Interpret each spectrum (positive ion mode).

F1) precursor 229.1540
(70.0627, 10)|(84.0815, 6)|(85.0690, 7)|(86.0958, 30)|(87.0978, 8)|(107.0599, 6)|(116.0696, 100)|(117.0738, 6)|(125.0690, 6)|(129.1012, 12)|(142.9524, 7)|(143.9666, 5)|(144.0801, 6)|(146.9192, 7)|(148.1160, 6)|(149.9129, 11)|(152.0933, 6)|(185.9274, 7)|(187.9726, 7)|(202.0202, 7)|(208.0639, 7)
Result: Likely formula C11H20N2O3 ([M+H]+, ion C11H21N2O3+). Class: Carboxylic acids and derivatives. (p = 0.97). It comes off at 111 s.
Peak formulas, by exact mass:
m/z 84.0815 C5H10N+
m/z 86.0958 C5H12N+
m/z 107.0599 C6H7N2+
m/z 116.0696 C5H10NO2+
m/z 129.1012 C6H13N2O+
m/z 144.0801 C10H10N+ loss of CH11NO3

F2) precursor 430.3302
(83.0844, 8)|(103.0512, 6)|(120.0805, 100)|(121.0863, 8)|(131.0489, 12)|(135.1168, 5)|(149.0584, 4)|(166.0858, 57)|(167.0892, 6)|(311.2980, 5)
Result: Likely formula C27H43NO3 ([M+H]+, ion C27H44NO3+). Class: Carboxylic acids and derivatives. (p = 0.96). It comes off at 545 s.
Peak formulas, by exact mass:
m/z 83.0844 C6H11+
m/z 120.0805 C8H10N+
m/z 131.0489 C9H7O+
m/z 135.1168 C10H15+
m/z 149.0584 C9H9O2+
m/z 166.0858 C9H12NO2+

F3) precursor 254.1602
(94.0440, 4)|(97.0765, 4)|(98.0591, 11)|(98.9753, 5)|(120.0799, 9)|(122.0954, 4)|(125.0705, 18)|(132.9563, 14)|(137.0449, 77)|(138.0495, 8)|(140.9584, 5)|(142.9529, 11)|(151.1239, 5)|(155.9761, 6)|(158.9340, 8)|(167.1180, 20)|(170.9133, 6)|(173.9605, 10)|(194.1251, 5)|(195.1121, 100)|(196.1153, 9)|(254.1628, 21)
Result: Likely formula C11H19N5O2 ([M+H]+, ion C11H20N5O2+). (p = 0.90). It comes off at 37 s.
Structure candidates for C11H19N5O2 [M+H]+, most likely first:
Verpacamide A, NC(N)=NCCCC1NC(=O)C2CCCN2C1=O (0.51)
other (0.49)
Peak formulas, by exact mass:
m/z 97.0765 C5H9N2+
m/z 98.0591 C5H8NO+
m/z 120.0799 C8H10N+
m/z 122.0954 C8H12N+
m/z 125.0705 C6H9N2O+
m/z 137.0449 C5H5N4O+
m/z 167.1180 C9H15N2O+ loss of C2H5N3O
m/z 195.1121 C10H15N2O2+ loss of CH5N3
m/z 254.1628 C11H20N5O2+ precursor

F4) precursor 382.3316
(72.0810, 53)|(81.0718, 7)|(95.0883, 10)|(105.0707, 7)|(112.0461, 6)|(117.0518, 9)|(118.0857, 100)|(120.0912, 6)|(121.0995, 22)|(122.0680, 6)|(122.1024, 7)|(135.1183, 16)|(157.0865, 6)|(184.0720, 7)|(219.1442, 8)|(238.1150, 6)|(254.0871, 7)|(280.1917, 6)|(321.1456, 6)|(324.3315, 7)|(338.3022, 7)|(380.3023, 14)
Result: Likely formula C23H43NO3 ([M+H]+, ion C23H44NO3+). (p = 0.92). It comes off at 528 s.
Peak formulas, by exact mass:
m/z 72.0810 C4H10N+
m/z 118.0857 C5H12NO2+
m/z 157.0865 C8H13O3+

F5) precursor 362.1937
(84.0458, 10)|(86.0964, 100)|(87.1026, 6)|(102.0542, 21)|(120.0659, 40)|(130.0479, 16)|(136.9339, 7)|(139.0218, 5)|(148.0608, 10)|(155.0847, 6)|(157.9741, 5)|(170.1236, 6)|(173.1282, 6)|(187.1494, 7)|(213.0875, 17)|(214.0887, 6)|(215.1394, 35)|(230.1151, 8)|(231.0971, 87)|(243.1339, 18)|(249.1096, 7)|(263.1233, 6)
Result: Likely formula C15H27N3O7 ([M+H]+, ion C15H28N3O7+). (p = 0.95). It comes off at 50 s.
Peak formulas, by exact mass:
m/z 86.0964 C5H12N+
m/z 102.0542 C4H8NO2+
m/z 120.0659 C4H10NO3+
m/z 148.0608 C5H10NO4+
m/z 155.0847 C12H11+
m/z 173.1282 C8H17N2O2+
m/z 213.0875 C9H13N2O4+
m/z 215.1394 C10H19N2O3+
m/z 231.0971 C9H15N2O5+
m/z 243.1339 C11H19N2O4+
m/z 263.1233 C10H19N2O6+ loss of C5H9NO

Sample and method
Species: Pseudomonas aeruginosa
MS platform: impact
Sample: strain: PAO1; porcine gastric mucin % w/v: 1; time: 72 h; medium: ASMDM artificial sputum medium; setting: static 24-well plate, 37 C
Project: Artificial Sputum Medium Formulation Impacts Psuedomonas aeruginosa Chemotype
MassIVE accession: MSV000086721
